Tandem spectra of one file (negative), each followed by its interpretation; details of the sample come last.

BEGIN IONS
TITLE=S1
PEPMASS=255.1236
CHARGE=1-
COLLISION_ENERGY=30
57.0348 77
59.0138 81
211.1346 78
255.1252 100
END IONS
Composition C13H19O5-; not identified further. Retention time: 2.1 min.
Assigned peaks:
- 57.0348 C3H5O-
- 59.0138 C2H3O2-
- 211.1346 C12H19O3- loss of CO2
- 255.1252 precursor

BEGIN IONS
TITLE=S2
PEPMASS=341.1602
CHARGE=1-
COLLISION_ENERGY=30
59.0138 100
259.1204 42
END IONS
Composition C17H25O7-; not identified further. Retention time: 2.1 min.
Assigned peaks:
- 59.0138 C2H3O2-

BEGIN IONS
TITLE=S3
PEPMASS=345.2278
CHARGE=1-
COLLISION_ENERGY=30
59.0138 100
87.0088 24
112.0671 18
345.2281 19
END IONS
Composition C18H33O6-; not identified further. Retention time: 2.0 min.
Assigned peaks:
- 59.0138 C2H3O2-
- 87.0088 C3H3O3-
- 345.2281 precursor

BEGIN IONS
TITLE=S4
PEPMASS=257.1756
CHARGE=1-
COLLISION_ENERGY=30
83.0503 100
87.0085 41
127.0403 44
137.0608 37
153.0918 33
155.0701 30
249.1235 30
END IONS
Composition C14H25O4-; not identified further. Retention time: 1.6 min.
Assigned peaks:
- 83.0503 C5H7O-
- 87.0085 C3H3O3-
- 127.0403 C6H7O3-
- 137.0608 C8H9O2-
- 153.0918 C9H13O2-

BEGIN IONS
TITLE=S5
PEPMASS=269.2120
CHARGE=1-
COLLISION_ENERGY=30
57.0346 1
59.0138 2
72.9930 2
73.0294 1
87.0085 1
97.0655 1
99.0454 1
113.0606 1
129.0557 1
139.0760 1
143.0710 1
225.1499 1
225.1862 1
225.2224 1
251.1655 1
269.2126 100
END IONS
C16H29O3-; most likely C16H30O3 as [M-H]-. No structure assigned. Retention time: 1.9 min.
Assigned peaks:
- 57.0346 C3H5O-
- 59.0138 C2H3O2-
- 72.9930 C2HO3-
- 73.0294 C3H5O2-
- 87.0085 C3H3O3-
- 97.0655 C6H9O-
- 99.0454 C5H7O2-
- 113.0606 C6H9O2-
- 129.0557 C6H9O3-
- 139.0760 C8H11O2-
- 143.0710 C7H11O3-
- 225.1499 C13H21O3- loss of C3H8
- 225.1862 C14H25O2- loss of C2H4O
- 225.2224 C15H29O- loss of CO2
- 269.2126 precursor

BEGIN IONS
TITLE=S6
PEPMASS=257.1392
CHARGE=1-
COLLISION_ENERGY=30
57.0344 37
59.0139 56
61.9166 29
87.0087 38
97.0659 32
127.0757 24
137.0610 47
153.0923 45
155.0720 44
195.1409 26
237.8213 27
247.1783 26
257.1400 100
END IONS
Composition C13H21O5-; not identified further. Retention time: 2.0 min.
Assigned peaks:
- 57.0344 C3H5O-
- 59.0139 C2H3O2-
- 87.0087 C3H3O3-
- 97.0659 C6H9O-
- 127.0757 C7H11O2-
- 137.0610 C8H9O2-
- 153.0923 C9H13O2-
- 155.0720 C8H11O3-
- 257.1400 precursor

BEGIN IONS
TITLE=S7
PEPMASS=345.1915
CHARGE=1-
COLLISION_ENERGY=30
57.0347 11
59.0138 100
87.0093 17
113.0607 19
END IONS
Composition C17H29O7-; not identified further. Retention time: 1.9 min.
Assigned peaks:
- 57.0347 C3H5O-
- 59.0138 C2H3O2-
- 87.0093 C3H3O3-
- 113.0607 C6H9O2-

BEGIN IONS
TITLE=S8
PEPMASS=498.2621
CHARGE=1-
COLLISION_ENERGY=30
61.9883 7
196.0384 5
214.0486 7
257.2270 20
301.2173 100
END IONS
[M-H]- of LPE 20:5, C25H42NO7P (rule-based lipid annotation). Retention time: 1.8 min.
Assigned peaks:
- 196.0384 C5H11NO5P-
- 214.0486 C5H13NO6P-
- 257.2270 C19H29-
- 301.2173 C20H29O2-

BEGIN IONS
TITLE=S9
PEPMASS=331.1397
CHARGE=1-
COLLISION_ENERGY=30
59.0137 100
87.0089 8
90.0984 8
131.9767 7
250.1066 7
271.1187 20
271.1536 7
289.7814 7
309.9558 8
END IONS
Composition C15H23O8-; not identified further. Retention time: 1.9 min.
Assigned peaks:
- 59.0137 C2H3O2-
- 87.0089 C3H3O3-
- 271.1187 C13H19O6- loss of C2H4O2

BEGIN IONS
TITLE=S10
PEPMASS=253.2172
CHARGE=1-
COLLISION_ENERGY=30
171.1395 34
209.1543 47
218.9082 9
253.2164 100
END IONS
Composition C16H29O2-; not identified further. Retention time: 1.7 min.
Assigned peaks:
- 171.1395 C10H19O2- loss of C6H10
- 209.1543 C13H21O2- loss of C3H8
- 253.2164 precursor

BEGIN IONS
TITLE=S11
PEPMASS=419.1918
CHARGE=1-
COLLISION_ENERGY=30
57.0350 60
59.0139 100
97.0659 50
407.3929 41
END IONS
Composition C19H31O10-; not identified further. Retention time: 1.7 min.
Assigned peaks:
- 57.0350 C3H5O-
- 59.0139 C2H3O2-
- 97.0659 C6H9O-

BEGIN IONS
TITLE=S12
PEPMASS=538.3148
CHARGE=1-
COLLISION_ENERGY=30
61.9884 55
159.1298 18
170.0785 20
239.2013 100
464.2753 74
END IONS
Composition C25H49NO9P-; not identified further. Class: Glycerophospholipids. Retention time: 1.9 min.
Assigned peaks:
- 239.2013 C15H27O2-

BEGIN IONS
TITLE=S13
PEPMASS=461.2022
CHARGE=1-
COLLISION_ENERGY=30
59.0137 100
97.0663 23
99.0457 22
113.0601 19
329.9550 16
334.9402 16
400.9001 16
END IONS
Composition C21H33O11-; not identified further. Retention time: 1.9 min.
Assigned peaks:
- 59.0137 C2H3O2-
- 97.0663 C6H9O-
- 99.0457 C5H7O2-
- 113.0601 C6H9O2-

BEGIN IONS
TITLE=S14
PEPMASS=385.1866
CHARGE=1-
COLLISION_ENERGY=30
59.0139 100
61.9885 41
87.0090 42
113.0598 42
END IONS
Composition C19H29O8-; not identified further. Retention time: 1.8 min.
Assigned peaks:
- 59.0139 C2H3O2-
- 87.0090 C3H3O3-
- 113.0598 C6H9O2-

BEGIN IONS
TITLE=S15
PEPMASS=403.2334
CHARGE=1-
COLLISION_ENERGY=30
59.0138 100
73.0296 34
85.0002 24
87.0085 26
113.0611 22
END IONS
Composition C20H35O8-; not identified further. Retention time: 1.7 min.
Assigned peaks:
- 59.0138 C2H3O2-
- 73.0296 C3H5O2-
- 87.0085 C3H3O3-
- 113.0611 C6H9O2-

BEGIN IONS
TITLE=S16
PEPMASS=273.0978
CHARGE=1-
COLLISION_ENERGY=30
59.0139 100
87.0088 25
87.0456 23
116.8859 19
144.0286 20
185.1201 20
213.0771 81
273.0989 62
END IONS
Composition C12H17O7-; not identified further. Retention time: 1.7 min.
Assigned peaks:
- 59.0139 C2H3O2-
- 87.0088 C3H3O3-
- 87.0456 C4H7O2-
- 213.0771 C10H13O5- loss of C2H4O2
- 273.0989 precursor

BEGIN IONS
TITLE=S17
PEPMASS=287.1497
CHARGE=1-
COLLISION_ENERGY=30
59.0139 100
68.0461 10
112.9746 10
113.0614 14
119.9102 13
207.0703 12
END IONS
Composition C14H23O6-; not identified further. Retention time: 1.7 min.
Assigned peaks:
- 59.0139 C2H3O2-
- 113.0614 C6H9O2-

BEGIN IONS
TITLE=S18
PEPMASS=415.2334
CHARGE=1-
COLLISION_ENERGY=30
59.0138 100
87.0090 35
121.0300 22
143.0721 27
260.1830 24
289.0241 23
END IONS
Composition C21H35O8-; not identified further. Retention time: 1.7 min.
Assigned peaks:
- 59.0138 C2H3O2-
- 87.0090 C3H3O3-
- 121.0300 C7H5O2-
- 143.0721 C7H11O3-

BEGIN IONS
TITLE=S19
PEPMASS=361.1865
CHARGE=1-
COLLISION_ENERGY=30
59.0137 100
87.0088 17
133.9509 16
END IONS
Composition C17H29O8-; not identified further. Retention time: 1.6 min.
Assigned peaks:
- 59.0137 C2H3O2-
- 87.0088 C3H3O3-

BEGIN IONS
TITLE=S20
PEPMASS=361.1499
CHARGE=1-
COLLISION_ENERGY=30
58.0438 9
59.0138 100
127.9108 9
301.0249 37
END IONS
Composition C16H25O9-; not identified further. Retention time: 1.5 min.
Assigned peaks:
- 59.0138 C2H3O2-

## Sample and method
Organism: Caenorhabditis elegans
Instrument: Thermo Orbitrap ID-X Tribrid
This injection: material: whole worms (day 1 adults); medium: NGM plates with OP50, 51 mM NaCl; genotype: osm-8(dr170) mutant; method: negative mode lipidomics, C18; time: day 1 adult; chromatography: Reversed phase; Thermo Accucore Vanquish C18+ UHPLC (100 x 2.1mm, 1.5um)
Title: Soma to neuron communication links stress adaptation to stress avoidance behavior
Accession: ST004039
